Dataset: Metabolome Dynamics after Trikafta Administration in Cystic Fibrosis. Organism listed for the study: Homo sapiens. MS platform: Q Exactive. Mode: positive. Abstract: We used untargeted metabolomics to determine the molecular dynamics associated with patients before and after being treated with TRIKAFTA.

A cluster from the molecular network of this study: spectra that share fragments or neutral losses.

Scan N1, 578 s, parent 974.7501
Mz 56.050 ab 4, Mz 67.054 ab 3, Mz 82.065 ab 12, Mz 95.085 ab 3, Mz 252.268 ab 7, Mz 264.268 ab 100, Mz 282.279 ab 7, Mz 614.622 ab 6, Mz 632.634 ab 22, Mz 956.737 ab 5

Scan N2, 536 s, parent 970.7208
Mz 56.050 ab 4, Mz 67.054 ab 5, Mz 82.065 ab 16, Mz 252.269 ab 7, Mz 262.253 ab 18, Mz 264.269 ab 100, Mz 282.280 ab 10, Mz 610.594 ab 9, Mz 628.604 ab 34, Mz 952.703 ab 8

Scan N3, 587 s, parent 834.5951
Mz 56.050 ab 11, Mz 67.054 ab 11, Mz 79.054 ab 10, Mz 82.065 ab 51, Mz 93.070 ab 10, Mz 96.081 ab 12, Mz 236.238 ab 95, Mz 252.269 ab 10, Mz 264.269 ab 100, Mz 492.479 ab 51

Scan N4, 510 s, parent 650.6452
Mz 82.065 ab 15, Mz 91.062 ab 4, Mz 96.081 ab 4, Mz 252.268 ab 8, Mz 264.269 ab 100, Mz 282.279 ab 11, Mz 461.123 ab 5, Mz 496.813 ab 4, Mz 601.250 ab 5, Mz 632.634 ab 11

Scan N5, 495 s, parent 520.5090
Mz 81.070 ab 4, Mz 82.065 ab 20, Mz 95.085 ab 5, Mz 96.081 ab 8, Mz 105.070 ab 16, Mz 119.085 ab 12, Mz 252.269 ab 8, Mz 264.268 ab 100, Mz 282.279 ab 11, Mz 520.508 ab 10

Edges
N1 = N2 +H4 (4.029)
N2 = N3 +C10H16 (136.126)
N1 = N4 +C12H20O10 (324.105)
N4 = N5 +C8H18O (130.136)

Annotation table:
N2: Peaks explained: 628.604 C42H78NO2+, 264.269 C18H34N+, 262.253 C18H32N+, 82.065 C5H8N+. C54H100NO13+; most likely C54H99NO13 as [M+H]+. No structure assigned. Class: Sphingolipids.
N1: C54H104NO13+; most likely C54H103NO13 as [M+H]+. No structure assigned. Class: Sphingolipids.
N3: C44H84NO13+; most likely C44H83NO13 as [M+H]+. No structure assigned. Class: Sphingolipids.
N4: ceramide; Cer 18:1;O2/24:0; C42H83NO3; [M+H]+. Double-bond positions are not determined.
N5: Lipid: Cer 18:1;O2/16:0 (C34H67NO3, [M+H-H2O]+).
